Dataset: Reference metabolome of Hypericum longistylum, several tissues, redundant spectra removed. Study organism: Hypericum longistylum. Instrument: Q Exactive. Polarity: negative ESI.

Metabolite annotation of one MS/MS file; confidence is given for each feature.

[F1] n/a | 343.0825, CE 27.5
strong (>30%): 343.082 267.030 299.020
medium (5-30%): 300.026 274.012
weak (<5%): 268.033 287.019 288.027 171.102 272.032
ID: Composition C18H15O7-; not identified further.

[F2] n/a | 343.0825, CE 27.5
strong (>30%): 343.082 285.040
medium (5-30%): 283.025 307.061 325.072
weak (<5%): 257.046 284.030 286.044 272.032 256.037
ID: Composition C18H15O7-; not identified further. Likely class: Benzopyrans.
Peak formulas, by exact mass: 343.082: precursor; 325.072: C18H13O6- (loss of H2O); 307.061: C18H11O5- (loss of 2 H2O); 285.040: C15H9O6- (loss of C3H6O); 257.046: C14H9O5- (loss of C4H6O2)

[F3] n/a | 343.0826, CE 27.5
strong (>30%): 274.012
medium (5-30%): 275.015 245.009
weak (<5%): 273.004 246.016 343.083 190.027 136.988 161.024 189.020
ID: Composition C18H15O7-; not identified further. Likely class: Benzopyrans.

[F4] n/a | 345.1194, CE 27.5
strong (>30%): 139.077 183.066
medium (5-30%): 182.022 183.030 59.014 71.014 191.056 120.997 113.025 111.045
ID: Ion C15H21O9-, likely [M-H]- of C15H22O9; structure open.
Peak formulas, by exact mass: 191.056: C7H11O6-; 183.066: C9H11O4-; 183.030: C8H7O5-; 182.022: C8H6O5-•; 139.077: C8H11O2-; 113.025: C5H5O3-; 111.045: C6H7O2-; 71.014: C3H3O2-; 59.014: C2H3O2-

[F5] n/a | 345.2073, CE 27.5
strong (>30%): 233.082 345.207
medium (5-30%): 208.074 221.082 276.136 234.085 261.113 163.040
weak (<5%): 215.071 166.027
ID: Composition C21H29O4-; not identified further.
Peak formulas, by exact mass: 345.207: precursor; 261.113: C15H17O4- (loss of C6H12); 233.082: C13H13O4-; 221.082: C12H13O4-; 215.071: C13H11O3-; 208.074: C11H12O4-•; 163.040: C9H7O3-

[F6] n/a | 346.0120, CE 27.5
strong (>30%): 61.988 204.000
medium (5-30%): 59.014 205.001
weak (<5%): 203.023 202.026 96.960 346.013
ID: Unassigned.

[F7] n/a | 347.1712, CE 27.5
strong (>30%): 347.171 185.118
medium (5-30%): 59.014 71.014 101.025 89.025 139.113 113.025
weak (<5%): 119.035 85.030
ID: Ion C16H27O8-, likely [M-H]- of C16H28O8; structure open.
Peak formulas, by exact mass: 347.171: precursor; 185.118: C10H17O3-; 139.113: C9H15O-; 119.035: C4H7O4-; 113.025: C5H5O3-; 101.025: C4H5O3-; 89.025: C3H5O3-; 85.030: C4H5O2-; 71.014: C3H3O2-; 59.014: C2H3O2-

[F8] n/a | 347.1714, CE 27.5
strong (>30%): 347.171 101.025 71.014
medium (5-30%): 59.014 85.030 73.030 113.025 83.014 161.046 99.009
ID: Ion C16H27O8-, likely [M-H]- of C16H28O8; structure open.
Peak formulas, by exact mass: 347.171: precursor; 161.046: C6H9O5-; 113.025: C5H5O3-; 101.025: C4H5O3-; 99.009: C4H3O3-; 85.030: C4H5O2-; 83.014: C4H3O2-; 73.030: C3H5O2-; 71.014: C3H3O2-; 59.014: C2H3O2-

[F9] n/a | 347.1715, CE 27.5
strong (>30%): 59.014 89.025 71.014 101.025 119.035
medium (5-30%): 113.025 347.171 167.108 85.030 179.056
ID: Ion C16H27O8-, likely [M-H]- of C16H28O8; structure open.
Peak formulas, by exact mass: 347.171: precursor; 179.056: C6H11O6-; 167.108: C10H15O2-; 119.035: C4H7O4-; 113.025: C5H5O3-; 101.025: C4H5O3-; 89.025: C3H5O3-; 85.030: C4H5O2-; 71.014: C3H3O2-; 59.014: C2H3O2-

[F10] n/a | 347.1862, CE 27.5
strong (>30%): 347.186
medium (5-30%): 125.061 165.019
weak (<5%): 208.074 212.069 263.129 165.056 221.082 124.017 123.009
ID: Composition C20H27O5-; not identified further.
Peak formulas, by exact mass: 347.186: precursor; 263.129: C15H19O4- (loss of C5H8O); 221.082: C12H13O4-; 212.069: C10H12O5-•; 208.074: C11H12O4-•; 165.056: C9H9O3-; 165.019: C8H5O4-; 125.061: C7H9O2-

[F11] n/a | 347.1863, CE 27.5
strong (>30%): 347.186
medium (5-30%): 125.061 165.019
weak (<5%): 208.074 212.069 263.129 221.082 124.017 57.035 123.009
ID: Composition C20H27O5-; not identified further.
Peak formulas, by exact mass: 347.186: precursor; 263.129: C15H19O4- (loss of C5H8O); 221.082: C12H13O4-; 212.069: C10H12O5-•; 208.074: C11H12O4-•; 165.019: C8H5O4-; 125.061: C7H9O2-; 57.035: C3H5O-

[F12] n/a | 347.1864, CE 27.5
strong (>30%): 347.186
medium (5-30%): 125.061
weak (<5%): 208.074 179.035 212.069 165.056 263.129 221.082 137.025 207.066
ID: Composition C20H27O5-; not identified further.
Peak formulas, by exact mass: 347.186: precursor; 263.129: C15H19O4- (loss of C5H8O); 221.082: C12H13O4-; 212.069: C10H12O5-•; 208.074: C11H12O4-•; 207.066: C11H11O4-; 179.035: C9H7O4-; 165.056: C9H9O3-; 137.025: C7H5O3-; 125.061: C7H9O2-

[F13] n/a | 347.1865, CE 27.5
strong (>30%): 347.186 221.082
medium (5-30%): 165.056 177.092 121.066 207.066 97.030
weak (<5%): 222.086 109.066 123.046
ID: Composition C20H27O5-; not identified further.
Peak formulas, by exact mass: 347.186: precursor; 221.082: C12H13O4-; 207.066: C11H11O4-; 177.092: C11H13O2-; 165.056: C9H9O3-; 123.046: C7H7O2-; 121.066: C8H9O-; 109.066: C7H9O-; 97.030: C5H5O2-

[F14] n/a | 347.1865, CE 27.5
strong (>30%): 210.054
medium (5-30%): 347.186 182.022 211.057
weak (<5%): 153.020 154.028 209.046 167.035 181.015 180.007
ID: Tentative composition C20H27O5-.
Peak formulas, by exact mass: 347.186: precursor; 210.054: C10H10O5-•

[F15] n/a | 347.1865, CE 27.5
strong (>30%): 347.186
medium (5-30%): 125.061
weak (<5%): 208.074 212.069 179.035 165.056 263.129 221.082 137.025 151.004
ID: Composition C20H27O5-; not identified further.
Peak formulas, by exact mass: 347.186: precursor; 263.129: C15H19O4- (loss of C5H8O); 221.082: C12H13O4-; 212.069: C10H12O5-•; 208.074: C11H12O4-•; 179.035: C9H7O4-; 165.056: C9H9O3-; 137.025: C7H5O3-; 125.061: C7H9O2-

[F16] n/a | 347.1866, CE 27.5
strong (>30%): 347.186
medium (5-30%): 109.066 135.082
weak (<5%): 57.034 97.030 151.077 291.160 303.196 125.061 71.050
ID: Composition C20H27O5-; not identified further.
Peak formulas, by exact mass: 347.186: precursor; 303.196: C19H27O3- (loss of CO2); 291.160: C17H23O4- (loss of C3H4O); 151.077: C9H11O2-; 135.082: C9H11O-; 125.061: C7H9O2-; 109.066: C7H9O-; 97.030: C5H5O2-; 71.050: C4H7O-; 57.034: C3H5O-

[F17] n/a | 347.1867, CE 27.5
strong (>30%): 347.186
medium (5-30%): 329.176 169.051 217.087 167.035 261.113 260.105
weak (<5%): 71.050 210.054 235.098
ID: Composition C20H27O5-; not identified further.
Peak formulas, by exact mass: 347.186: precursor; 329.176: C20H25O4- (loss of H2O); 261.113: C15H17O4- (loss of C5H10O); 260.105: C15H16O4-•; 235.098: C13H15O4-; 217.087: C13H13O3-; 210.054: C10H10O5-•; 169.051: C8H9O4-; 167.035: C8H7O4-; 71.050: C4H7O-

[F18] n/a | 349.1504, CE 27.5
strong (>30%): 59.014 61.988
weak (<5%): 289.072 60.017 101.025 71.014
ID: Composition C15H25O9-; not identified further.
Peak formulas, by exact mass: 59.014: C2H3O2-

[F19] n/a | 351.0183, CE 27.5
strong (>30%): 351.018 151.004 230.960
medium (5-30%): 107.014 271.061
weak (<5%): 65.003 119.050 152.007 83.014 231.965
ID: Ion C15H11O8S-, likely [M-H]- of C15H12O8S; structure open.
Peak formulas, by exact mass: 351.018: precursor; 271.061: C15H11O5- (loss of SO3); 119.050: C8H7O-; 65.003: C4HO-
Ranked candidates for C15H12O8S [M-H]-: 0.10 Naringenin 7-sulfate, O=C1CC(c2ccc(O)cc2)Oc2cc(OS(=O)(=O)O)cc(O)c21; 0.04 O=C1CC(c2ccc(O)cc2)Oc2cc(O)cc(OS(=O)(=O)O)c21; 0.86 other

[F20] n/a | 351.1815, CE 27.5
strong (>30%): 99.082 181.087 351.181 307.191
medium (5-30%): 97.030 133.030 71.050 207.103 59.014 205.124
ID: Ion C19H27O6-, likely [M-H]- of C19H28O6; structure open.
Peak formulas, by exact mass: 351.181: precursor; 307.191: C18H27O4- (loss of CO2); 207.103: C12H15O3-; 205.124: C13H17O2-; 181.087: C10H13O3-; 133.030: C8H5O2-; 99.082: C6H11O-; 97.030: C5H5O2-; 71.050: C4H7O-; 59.014: C2H3O2-
